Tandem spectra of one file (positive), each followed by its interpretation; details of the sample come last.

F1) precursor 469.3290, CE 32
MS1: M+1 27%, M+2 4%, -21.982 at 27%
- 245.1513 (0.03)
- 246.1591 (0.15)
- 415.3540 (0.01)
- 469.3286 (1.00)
The ion is C28H46NaO4+. Another ion of the same compound would help confirm this. Observed at 16.5 min.
Assigned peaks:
245.1513 = C14H22NaO2+
469.3286 = C28H46NaO4+ precursor

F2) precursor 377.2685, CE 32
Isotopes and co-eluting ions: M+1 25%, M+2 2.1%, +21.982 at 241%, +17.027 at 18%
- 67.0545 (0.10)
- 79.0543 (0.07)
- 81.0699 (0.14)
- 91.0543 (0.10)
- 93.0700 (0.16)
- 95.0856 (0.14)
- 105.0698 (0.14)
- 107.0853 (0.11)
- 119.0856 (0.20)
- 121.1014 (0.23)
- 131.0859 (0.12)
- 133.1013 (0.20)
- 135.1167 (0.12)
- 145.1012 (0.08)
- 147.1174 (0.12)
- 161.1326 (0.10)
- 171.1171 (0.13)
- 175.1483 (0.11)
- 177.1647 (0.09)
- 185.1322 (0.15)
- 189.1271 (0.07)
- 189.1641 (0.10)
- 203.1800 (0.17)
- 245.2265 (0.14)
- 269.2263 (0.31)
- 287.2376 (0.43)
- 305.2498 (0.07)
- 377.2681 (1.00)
The ion is C23H37O4+. Likely class: Fatty Acyls. Observed at 16.5 min.
Assigned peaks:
67.0545 = C5H7+
79.0543 = C6H7+
81.0699 = C6H9+
91.0543 = C7H7+
93.0700 = C7H9+
95.0856 = C7H11+
105.0698 = C8H9+
107.0853 = C8H11+
119.0856 = C9H11+
121.1014 = C9H13+
131.0859 = C10H11+
133.1013 = C10H13+
135.1167 = C10H15+
145.1012 = C11H13+
147.1174 = C11H15+
161.1326 = C12H17+
171.1171 = C13H15+
175.1483 = C13H19+
177.1647 = C13H21+
185.1322 = C14H17+
189.1271 = C13H17O+
189.1641 = C14H21+
203.1800 = C15H23+
245.2265 = C18H29+
269.2263 = C20H29+
287.2376 = C20H31O+
377.2681 = C23H37O4+ precursor

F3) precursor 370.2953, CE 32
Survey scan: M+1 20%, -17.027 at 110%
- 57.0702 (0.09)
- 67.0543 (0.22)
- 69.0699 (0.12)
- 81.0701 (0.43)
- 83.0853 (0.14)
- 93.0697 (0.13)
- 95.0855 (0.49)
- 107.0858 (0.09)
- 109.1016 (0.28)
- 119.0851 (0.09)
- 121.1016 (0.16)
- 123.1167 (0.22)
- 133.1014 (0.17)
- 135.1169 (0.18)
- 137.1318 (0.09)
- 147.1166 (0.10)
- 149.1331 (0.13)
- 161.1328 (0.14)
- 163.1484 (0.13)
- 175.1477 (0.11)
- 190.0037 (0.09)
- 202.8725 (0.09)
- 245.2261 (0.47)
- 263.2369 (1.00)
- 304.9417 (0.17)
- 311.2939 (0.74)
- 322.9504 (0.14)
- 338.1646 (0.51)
Likely formula C21H36O4 ([M+NH4]+, ion C21H40NO4+). Likely class: Fatty Acyls. Observed at 16.5 min.
Assigned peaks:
57.0702 = C4H9+
67.0543 = C5H7+
69.0699 = C5H9+
81.0701 = C6H9+
83.0853 = C6H11+
93.0697 = C7H9+
95.0855 = C7H11+
107.0858 = C8H11+
109.1016 = C8H13+
119.0851 = C9H11+
121.1016 = C9H13+
123.1167 = C9H15+
133.1014 = C10H13+
135.1169 = C10H15+
137.1318 = C10H17+
147.1166 = C11H15+
149.1331 = C11H17+
161.1328 = C12H17+
163.1484 = C12H19+
175.1477 = C13H19+
245.2261 = C18H29+
263.2369 = C18H31O+
311.2939 = C20H39O2+

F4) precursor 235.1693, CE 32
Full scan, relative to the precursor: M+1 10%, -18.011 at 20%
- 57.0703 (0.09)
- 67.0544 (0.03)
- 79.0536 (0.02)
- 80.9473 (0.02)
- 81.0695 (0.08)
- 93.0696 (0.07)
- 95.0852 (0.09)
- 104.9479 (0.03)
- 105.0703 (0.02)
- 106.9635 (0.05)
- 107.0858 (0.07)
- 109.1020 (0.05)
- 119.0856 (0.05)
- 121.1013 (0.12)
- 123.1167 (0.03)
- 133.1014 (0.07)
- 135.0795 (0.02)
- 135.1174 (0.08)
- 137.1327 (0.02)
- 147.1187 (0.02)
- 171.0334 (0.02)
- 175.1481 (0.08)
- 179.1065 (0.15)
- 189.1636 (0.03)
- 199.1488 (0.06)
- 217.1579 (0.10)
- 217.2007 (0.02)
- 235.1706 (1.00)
The ion is C15H23O2+. Observed at 16.3 min.
Assigned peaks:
57.0703 = C4H9+
67.0544 = C5H7+
79.0536 = C6H7+
81.0695 = C6H9+
93.0696 = C7H9+
95.0852 = C7H11+
105.0703 = C8H9+
107.0858 = C8H11+
109.1020 = C8H13+
119.0856 = C9H11+
121.1013 = C9H13+
123.1167 = C9H15+
133.1014 = C10H13+
135.1174 = C10H15+
137.1327 = C10H17+
175.1481 = C13H19+
179.1065 = C11H15O2+
189.1636 = C14H21+
199.1488 = C15H19+
235.1706 = C15H23O2+ precursor

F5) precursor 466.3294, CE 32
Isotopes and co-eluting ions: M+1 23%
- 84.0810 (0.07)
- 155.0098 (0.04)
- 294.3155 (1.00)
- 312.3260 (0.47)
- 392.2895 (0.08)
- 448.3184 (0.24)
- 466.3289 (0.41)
Likely formula C23H48NO6P ([M+H]+, ion C23H49NO6P+). Likely class: Glycerophospholipids. Observed at 16.5 min.
Assigned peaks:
84.0810 = C5H10N+
155.0098 = C3H8O5P+
294.3155 = C20H40N+
312.3260 = C20H42NO+
448.3184 = C23H47NO5P+
466.3289 = C23H49NO6P+ precursor

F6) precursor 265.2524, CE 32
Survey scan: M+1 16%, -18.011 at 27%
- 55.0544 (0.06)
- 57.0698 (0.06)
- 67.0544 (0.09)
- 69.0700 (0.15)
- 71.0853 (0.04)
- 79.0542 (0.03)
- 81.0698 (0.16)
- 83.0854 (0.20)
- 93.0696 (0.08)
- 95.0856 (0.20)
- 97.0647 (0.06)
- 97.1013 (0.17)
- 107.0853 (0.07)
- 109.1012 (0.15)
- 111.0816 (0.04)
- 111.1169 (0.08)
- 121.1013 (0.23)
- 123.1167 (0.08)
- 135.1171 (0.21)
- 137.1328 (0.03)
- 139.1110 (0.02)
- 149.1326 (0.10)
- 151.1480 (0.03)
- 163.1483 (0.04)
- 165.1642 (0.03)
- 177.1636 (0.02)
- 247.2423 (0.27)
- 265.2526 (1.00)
The ion is C18H33O+. Observed at 16.4 min.
Assigned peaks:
55.0544 = C4H7+
57.0698 = C4H9+
67.0544 = C5H7+
69.0700 = C5H9+
71.0853 = C5H11+
79.0542 = C6H7+
81.0698 = C6H9+
83.0854 = C6H11+
93.0696 = C7H9+
95.0856 = C7H11+
97.0647 = C6H9O+
97.1013 = C7H13+
107.0853 = C8H11+
109.1012 = C8H13+
111.1169 = C8H15+
121.1013 = C9H13+
123.1167 = C9H15+
135.1171 = C10H15+
137.1328 = C10H17+
139.1110 = C9H15O+
149.1326 = C11H17+
151.1480 = C11H19+
163.1483 = C12H19+
165.1642 = C12H21+
177.1636 = C13H21+
247.2423 = C18H31+
265.2526 = C18H33O+ precursor

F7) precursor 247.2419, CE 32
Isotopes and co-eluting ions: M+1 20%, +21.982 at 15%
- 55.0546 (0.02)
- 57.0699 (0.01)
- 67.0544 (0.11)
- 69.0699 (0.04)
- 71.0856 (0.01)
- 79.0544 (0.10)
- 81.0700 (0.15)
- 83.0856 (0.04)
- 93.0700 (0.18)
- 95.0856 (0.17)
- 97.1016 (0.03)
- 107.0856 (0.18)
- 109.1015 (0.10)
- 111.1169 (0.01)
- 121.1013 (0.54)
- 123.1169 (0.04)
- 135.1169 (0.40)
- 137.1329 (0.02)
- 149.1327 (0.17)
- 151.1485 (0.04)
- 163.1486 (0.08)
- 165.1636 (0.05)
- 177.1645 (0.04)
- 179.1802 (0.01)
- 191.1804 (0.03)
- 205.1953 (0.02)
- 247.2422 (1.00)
The ion is C18H31+. Observed at 16.3 min.
Assigned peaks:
67.0544 = C5H7+
69.0699 = C5H9+
79.0544 = C6H7+
81.0700 = C6H9+
83.0856 = C6H11+
93.0700 = C7H9+
95.0856 = C7H11+
97.1016 = C7H13+
107.0856 = C8H11+
109.1015 = C8H13+
121.1013 = C9H13+
123.1169 = C9H15+
135.1169 = C10H15+
137.1329 = C10H17+
149.1327 = C11H17+
151.1485 = C11H19+
163.1486 = C12H19+
165.1636 = C12H21+
177.1645 = C13H21+
191.1804 = C14H23+
247.2422 = C18H31+ precursor

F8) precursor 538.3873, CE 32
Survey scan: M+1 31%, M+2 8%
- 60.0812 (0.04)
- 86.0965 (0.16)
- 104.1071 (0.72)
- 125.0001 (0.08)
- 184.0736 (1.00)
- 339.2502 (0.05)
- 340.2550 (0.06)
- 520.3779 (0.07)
Fragments are those of a lysophosphatidylcholine. Mass fits LPC 19:0, C27H56NO7P, as [M+H]+. Branching and the place of the chain on the backbone are not determined. Observed at 16.5 min.
Assigned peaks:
86.0965 = C5H12N+
104.1071 = C5H14NO+
125.0001 = C2H6O4P+
184.0736 = C5H15NO4P+
520.3779 = C27H55NO6P+

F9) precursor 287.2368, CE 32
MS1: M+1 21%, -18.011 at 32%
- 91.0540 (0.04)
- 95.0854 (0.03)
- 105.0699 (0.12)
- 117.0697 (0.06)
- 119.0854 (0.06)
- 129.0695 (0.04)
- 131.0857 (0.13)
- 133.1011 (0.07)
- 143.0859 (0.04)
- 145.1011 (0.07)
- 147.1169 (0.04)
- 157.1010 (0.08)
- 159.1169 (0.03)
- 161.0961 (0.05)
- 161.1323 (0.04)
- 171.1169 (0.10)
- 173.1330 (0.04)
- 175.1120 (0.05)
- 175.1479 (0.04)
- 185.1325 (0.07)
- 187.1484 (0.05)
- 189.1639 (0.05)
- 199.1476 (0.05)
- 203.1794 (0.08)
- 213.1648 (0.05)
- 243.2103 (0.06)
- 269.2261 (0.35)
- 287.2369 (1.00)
The ion is C20H31O+. Observed at 16.5 min.
Assigned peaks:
91.0540 = C7H7+
95.0854 = C7H11+
105.0699 = C8H9+
117.0697 = C9H9+
119.0854 = C9H11+
129.0695 = C10H9+
131.0857 = C10H11+
133.1011 = C10H13+
143.0859 = C11H11+
145.1011 = C11H13+
147.1169 = C11H15+
157.1010 = C12H13+
159.1169 = C12H15+
161.0961 = C11H13O+
161.1323 = C12H17+
171.1169 = C13H15+
173.1330 = C13H17+
175.1120 = C12H15O+
175.1479 = C13H19+
185.1325 = C14H17+
187.1484 = C14H19+
189.1639 = C14H21+
199.1476 = C15H19+
203.1794 = C15H23+
213.1648 = C16H21+
243.2103 = C18H27+
269.2261 = C20H29+
287.2369 = C20H31O+ precursor

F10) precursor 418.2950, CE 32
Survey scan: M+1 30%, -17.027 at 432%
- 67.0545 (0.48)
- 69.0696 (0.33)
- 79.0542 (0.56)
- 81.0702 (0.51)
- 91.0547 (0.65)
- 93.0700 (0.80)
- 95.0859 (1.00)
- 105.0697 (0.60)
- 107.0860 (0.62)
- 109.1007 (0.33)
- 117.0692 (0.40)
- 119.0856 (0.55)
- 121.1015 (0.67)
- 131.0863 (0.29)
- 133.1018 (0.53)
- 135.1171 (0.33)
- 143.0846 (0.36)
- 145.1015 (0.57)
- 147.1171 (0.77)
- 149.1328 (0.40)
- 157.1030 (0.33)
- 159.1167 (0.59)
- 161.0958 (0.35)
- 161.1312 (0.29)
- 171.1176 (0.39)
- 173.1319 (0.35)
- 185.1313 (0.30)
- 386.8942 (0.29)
The ion is C25H40NO4+. Observed at 16.5 min.
Assigned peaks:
67.0545 = C5H7+
69.0696 = C5H9+
79.0542 = C6H7+
81.0702 = C6H9+
91.0547 = C7H7+
93.0700 = C7H9+
95.0859 = C7H11+
105.0697 = C8H9+
107.0860 = C8H11+
109.1007 = C8H13+
117.0692 = C9H9+
119.0856 = C9H11+
121.1015 = C9H13+
131.0863 = C10H11+
133.1018 = C10H13+
135.1171 = C10H15+
145.1015 = C11H13+
147.1171 = C11H15+
149.1328 = C11H17+
159.1167 = C12H15+
161.0958 = C11H13O+
171.1176 = C13H15+
173.1319 = C13H17+

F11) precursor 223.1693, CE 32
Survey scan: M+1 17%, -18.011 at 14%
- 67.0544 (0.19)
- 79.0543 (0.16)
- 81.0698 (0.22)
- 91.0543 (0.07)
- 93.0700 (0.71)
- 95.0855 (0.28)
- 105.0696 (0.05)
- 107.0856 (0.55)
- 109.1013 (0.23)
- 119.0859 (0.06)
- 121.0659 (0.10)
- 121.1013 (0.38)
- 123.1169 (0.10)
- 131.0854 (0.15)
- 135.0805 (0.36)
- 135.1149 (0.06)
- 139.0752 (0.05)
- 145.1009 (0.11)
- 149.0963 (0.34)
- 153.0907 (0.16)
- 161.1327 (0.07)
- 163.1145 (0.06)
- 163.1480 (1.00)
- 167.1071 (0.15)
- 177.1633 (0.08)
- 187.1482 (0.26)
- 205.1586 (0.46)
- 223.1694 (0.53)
The ion is C14H23O2+. Observed at 16.5 min.
Assigned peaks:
67.0544 = C5H7+
79.0543 = C6H7+
81.0698 = C6H9+
91.0543 = C7H7+
93.0700 = C7H9+
95.0855 = C7H11+
105.0696 = C8H9+
107.0856 = C8H11+
109.1013 = C8H13+
119.0859 = C9H11+
121.1013 = C9H13+
123.1169 = C9H15+
135.0805 = C9H11O+
139.0752 = C8H11O2+
145.1009 = C11H13+
149.0963 = C10H13O+
153.0907 = C9H13O2+
161.1327 = C12H17+
163.1480 = C12H19+
167.1071 = C10H15O2+
177.1633 = C13H21+
187.1482 = C14H19+
205.1586 = C14H21O+
223.1694 = C14H23O2+ precursor

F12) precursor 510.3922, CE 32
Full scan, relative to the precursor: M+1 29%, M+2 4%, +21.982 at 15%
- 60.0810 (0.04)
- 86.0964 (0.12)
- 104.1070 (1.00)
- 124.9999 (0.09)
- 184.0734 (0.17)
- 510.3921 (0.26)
Lipid LPC O-18:0 (C26H56NO6P, [M+H]+), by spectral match. Compound class: ether lysophosphatidylcholine. Observed at 16.5 min.
Assigned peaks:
60.0810 = C3H10N+
86.0964 = C5H12N+
104.1070 = C5H14NO+
124.9999 = C2H6O4P+
184.0734 = C5H15NO4P+
510.3921 = C26H57NO6P+ precursor

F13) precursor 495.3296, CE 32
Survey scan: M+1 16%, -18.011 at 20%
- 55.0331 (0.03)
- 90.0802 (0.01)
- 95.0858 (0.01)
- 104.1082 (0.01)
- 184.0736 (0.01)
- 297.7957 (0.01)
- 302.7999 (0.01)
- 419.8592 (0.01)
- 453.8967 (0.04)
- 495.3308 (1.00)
Unassigned. Observed at 16.5 min.

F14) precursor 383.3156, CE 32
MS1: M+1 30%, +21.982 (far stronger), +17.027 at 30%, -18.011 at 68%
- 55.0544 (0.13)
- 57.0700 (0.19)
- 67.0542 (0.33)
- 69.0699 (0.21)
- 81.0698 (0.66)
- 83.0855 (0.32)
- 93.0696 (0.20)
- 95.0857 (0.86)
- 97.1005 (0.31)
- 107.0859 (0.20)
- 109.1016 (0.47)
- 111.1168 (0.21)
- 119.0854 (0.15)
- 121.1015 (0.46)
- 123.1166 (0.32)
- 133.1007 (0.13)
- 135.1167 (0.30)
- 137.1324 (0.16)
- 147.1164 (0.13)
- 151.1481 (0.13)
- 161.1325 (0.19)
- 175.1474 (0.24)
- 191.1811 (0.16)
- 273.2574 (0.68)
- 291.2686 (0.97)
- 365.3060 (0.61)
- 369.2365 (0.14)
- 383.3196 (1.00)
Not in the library, but it fragments like MG 18:2 offset by +28.0313 = +C2H4. 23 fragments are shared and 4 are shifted. So [M+H]+ of C23H42O4. Most simply C2H4 more (chain two carbons longer, or two methyls), position undetermined. Treat the relationship as a lead only. Observed at 16.5 min.
Assigned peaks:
81.0698 = C6H9+
83.0855 = C6H11+
93.0696 = C7H9+
95.0857 = C7H11+
97.1005 = C7H13+
107.0859 = C8H11+
109.1016 = C8H13+
111.1168 = C8H15+
119.0854 = C9H11+
121.1015 = C9H13+
123.1166 = C9H15+
133.1007 = C10H13+
135.1167 = C10H15+
137.1324 = C10H17+
147.1164 = C11H15+
151.1481 = C11H19+
161.1325 = C12H17+
175.1474 = C13H19+
273.2574 = C20H33+
291.2686 = C20H35O+
365.3060 = C23H41O3+
383.3196 = C23H43O4+ precursor

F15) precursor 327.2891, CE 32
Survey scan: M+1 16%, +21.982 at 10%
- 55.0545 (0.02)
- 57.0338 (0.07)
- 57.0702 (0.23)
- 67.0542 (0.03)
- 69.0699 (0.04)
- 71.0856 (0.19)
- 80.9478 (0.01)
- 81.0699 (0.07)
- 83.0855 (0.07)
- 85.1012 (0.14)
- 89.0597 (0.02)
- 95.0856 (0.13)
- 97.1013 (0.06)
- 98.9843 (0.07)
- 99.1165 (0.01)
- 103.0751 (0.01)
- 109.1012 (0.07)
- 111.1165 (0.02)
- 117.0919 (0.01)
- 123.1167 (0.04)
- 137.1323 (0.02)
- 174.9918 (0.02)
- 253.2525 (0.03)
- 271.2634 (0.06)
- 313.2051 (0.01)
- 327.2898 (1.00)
The ion is C20H39O3+. Likely class: Glycerolipids. Observed at 16.4 min.
Assigned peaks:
55.0545 = C4H7+
57.0338 = C3H5O+
57.0702 = C4H9+
67.0542 = C5H7+
69.0699 = C5H9+
71.0856 = C5H11+
81.0699 = C6H9+
83.0855 = C6H11+
85.1012 = C6H13+
95.0856 = C7H11+
97.1013 = C7H13+
99.1165 = C7H15+
103.0751 = C5H11O2+
109.1012 = C8H13+
111.1165 = C8H15+
123.1167 = C9H15+
137.1323 = C10H17+
253.2525 = C17H33O+
271.2634 = C17H35O2+
327.2898 = C20H39O3+ precursor

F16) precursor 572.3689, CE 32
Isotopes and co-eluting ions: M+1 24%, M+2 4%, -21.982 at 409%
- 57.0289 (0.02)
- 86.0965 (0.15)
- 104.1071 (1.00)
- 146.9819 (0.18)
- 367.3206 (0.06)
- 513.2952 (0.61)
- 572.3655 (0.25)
Likely formula C28H56NO7P ([M+Na]+, ion C28H56NNaO7P+). Likely class: Glycerophospholipids. Observed at 16.4 min.
Assigned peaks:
86.0965 = C5H12N+
104.1071 = C5H14NO+
146.9819 = C2H5NaO4P+
367.3206 = C23H43O3+
513.2952 = C25H47NaO7P+
572.3655 = C28H56NNaO7P+ precursor

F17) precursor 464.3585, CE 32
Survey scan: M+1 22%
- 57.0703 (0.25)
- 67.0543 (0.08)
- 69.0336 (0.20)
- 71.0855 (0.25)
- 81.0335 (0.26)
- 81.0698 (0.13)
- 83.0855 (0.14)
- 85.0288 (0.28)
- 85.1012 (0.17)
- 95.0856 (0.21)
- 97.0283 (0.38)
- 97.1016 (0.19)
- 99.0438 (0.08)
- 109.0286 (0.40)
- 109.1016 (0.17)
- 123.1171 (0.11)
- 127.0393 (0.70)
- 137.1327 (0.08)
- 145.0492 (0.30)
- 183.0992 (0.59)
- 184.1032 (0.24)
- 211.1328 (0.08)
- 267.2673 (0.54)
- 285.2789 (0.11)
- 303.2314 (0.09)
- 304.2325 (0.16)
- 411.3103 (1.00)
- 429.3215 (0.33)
Likely formula C24H46O7 ([M+NH4]+, ion C24H50NO7+). Observed at 16.4 min.
Assigned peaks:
57.0703 = C4H9+
67.0543 = C5H7+
69.0336 = C4H5O+
71.0855 = C5H11+
81.0335 = C5H5O+
81.0698 = C6H9+
83.0855 = C6H11+
85.0288 = C4H5O2+
85.1012 = C6H13+
95.0856 = C7H11+
97.0283 = C5H5O2+
97.1016 = C7H13+
99.0438 = C5H7O2+
109.0286 = C6H5O2+
109.1016 = C8H13+
123.1171 = C9H15+
127.0393 = C6H7O3+
137.1327 = C10H17+
145.0492 = C6H9O4+
211.1328 = C12H19O3+
285.2789 = C18H37O2+
411.3103 = C24H43O5+
429.3215 = C24H45O6+

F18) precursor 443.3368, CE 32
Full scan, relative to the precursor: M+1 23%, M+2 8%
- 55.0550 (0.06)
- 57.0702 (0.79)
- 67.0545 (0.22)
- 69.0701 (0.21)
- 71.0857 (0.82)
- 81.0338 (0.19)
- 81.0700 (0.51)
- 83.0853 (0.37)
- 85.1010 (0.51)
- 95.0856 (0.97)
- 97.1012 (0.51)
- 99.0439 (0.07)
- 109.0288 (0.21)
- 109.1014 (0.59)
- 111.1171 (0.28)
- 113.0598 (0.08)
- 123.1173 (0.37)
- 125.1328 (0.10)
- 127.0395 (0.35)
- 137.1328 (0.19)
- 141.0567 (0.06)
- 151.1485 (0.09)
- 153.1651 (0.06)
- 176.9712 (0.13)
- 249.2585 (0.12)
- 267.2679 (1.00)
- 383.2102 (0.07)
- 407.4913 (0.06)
Ion formula probably C25H47O6+. Observed at 16.4 min.
Assigned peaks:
55.0550 = C4H7+
57.0702 = C4H9+
67.0545 = C5H7+
69.0701 = C5H9+
71.0857 = C5H11+
81.0338 = C5H5O+
81.0700 = C6H9+
83.0853 = C6H11+
85.1010 = C6H13+
95.0856 = C7H11+
97.1012 = C7H13+
99.0439 = C5H7O2+
109.0288 = C6H5O2+
109.1014 = C8H13+
111.1171 = C8H15+
113.0598 = C6H9O2+
123.1173 = C9H15+
125.1328 = C9H17+
127.0395 = C6H7O3+
137.1328 = C10H17+
151.1485 = C11H19+
249.2585 = C18H33+
267.2679 = C18H35O+

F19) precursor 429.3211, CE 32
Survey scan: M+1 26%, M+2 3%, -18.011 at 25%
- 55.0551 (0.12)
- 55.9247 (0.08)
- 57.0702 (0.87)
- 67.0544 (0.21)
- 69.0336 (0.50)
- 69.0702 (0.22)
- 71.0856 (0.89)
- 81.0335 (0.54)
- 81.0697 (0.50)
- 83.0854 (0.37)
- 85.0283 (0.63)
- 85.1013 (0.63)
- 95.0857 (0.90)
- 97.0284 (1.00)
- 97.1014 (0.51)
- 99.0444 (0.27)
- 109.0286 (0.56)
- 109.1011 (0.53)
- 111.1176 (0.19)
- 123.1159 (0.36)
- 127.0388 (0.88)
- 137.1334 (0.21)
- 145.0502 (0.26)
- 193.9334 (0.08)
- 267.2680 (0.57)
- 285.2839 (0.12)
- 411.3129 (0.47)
The ion is C24H45O6+. Observed at 16.4 min.
Assigned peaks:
55.0551 = C4H7+
57.0702 = C4H9+
67.0544 = C5H7+
69.0336 = C4H5O+
69.0702 = C5H9+
71.0856 = C5H11+
81.0335 = C5H5O+
81.0697 = C6H9+
83.0854 = C6H11+
85.0283 = C4H5O2+
85.1013 = C6H13+
95.0857 = C7H11+
97.0284 = C5H5O2+
97.1014 = C7H13+
99.0444 = C5H7O2+
109.0286 = C6H5O2+
109.1011 = C8H13+
111.1176 = C8H15+
127.0388 = C6H7O3+
137.1334 = C10H17+
145.0502 = C6H9O4+
267.2680 = C18H35O+

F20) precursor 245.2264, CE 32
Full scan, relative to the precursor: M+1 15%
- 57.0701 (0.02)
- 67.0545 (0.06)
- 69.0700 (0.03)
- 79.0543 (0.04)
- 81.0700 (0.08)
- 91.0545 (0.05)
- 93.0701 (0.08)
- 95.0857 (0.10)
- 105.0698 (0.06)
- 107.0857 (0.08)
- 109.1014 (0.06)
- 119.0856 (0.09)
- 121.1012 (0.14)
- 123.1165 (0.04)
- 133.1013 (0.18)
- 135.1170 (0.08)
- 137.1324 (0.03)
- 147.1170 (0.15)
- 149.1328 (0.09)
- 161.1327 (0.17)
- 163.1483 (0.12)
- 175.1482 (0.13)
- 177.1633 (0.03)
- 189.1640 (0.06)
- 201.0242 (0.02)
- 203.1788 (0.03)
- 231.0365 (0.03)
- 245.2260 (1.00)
The ion is C18H29+. Observed at 16.5 min.
Assigned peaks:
57.0701 = C4H9+
67.0545 = C5H7+
69.0700 = C5H9+
79.0543 = C6H7+
81.0700 = C6H9+
91.0545 = C7H7+
93.0701 = C7H9+
95.0857 = C7H11+
105.0698 = C8H9+
107.0857 = C8H11+
109.1014 = C8H13+
119.0856 = C9H11+
121.1012 = C9H13+
123.1165 = C9H15+
133.1013 = C10H13+
135.1170 = C10H15+
137.1324 = C10H17+
147.1170 = C11H15+
149.1328 = C11H17+
161.1327 = C12H17+
163.1483 = C12H19+
175.1482 = C13H19+
177.1633 = C13H21+
189.1640 = C14H21+
203.1788 = C15H23+
245.2260 = C18H29+ precursor

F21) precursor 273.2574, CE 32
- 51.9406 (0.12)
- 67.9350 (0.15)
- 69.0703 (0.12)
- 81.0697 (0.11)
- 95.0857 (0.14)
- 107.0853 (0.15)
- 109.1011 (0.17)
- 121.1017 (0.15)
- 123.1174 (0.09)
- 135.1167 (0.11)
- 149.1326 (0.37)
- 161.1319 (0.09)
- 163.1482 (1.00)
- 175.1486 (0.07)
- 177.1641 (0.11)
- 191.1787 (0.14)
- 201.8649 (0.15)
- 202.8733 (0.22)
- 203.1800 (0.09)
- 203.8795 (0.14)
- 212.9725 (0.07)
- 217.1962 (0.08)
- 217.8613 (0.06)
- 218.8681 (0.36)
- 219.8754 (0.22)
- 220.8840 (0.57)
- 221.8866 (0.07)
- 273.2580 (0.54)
The ion is C20H33+. Observed at 16.4 min.
Possible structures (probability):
Sclareol, C=CC(C)(O)CCC1C(C)(O)CCC2C(C)(C)CCCC21C as [M+H-2H2O]+ 26%
Sandaracopimaradiene, C=CC1(C)C=C2CCC3C(C)(C)CCCC3(C)C2CC1 as [M+H]+ 3%
other 71%
Assigned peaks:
69.0703 = C5H9+
81.0697 = C6H9+
95.0857 = C7H11+
107.0853 = C8H11+
109.1011 = C8H13+
121.1017 = C9H13+
123.1174 = C9H15+
135.1167 = C10H15+
149.1326 = C11H17+
161.1319 = C12H17+
163.1482 = C12H19+
175.1486 = C13H19+
177.1641 = C13H21+
191.1787 = C14H23+
203.1800 = C15H23+
217.1962 = C16H25+
273.2580 = C20H33+ precursor

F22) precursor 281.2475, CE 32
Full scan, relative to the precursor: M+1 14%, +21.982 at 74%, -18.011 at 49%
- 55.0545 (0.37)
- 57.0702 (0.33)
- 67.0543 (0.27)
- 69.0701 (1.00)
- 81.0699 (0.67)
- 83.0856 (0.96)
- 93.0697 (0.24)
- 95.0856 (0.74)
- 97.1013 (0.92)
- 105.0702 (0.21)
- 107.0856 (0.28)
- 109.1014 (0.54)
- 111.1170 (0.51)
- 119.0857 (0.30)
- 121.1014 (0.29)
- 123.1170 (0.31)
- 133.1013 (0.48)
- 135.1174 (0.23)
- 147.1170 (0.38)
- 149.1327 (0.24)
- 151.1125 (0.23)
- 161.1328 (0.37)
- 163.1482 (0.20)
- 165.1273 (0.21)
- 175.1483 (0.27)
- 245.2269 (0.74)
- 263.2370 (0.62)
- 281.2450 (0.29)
The ion is C18H33O2+. Likely class: Fatty Acyls. Observed at 16.3 min.
Assigned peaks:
55.0545 = C4H7+
57.0702 = C4H9+
67.0543 = C5H7+
69.0701 = C5H9+
81.0699 = C6H9+
83.0856 = C6H11+
93.0697 = C7H9+
95.0856 = C7H11+
97.1013 = C7H13+
105.0702 = C8H9+
107.0856 = C8H11+
109.1014 = C8H13+
111.1170 = C8H15+
119.0857 = C9H11+
121.1014 = C9H13+
123.1170 = C9H15+
133.1013 = C10H13+
135.1174 = C10H15+
147.1170 = C11H15+
149.1327 = C11H17+
151.1125 = C10H15O+
163.1482 = C12H19+
165.1273 = C11H17O+
245.2269 = C18H29+
263.2370 = C18H31O+
281.2450 = C18H33O2+ precursor

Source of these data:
Organism: Homo sapiens
MS platform: Thermo Q Exactive HF-X Orbitrap
Study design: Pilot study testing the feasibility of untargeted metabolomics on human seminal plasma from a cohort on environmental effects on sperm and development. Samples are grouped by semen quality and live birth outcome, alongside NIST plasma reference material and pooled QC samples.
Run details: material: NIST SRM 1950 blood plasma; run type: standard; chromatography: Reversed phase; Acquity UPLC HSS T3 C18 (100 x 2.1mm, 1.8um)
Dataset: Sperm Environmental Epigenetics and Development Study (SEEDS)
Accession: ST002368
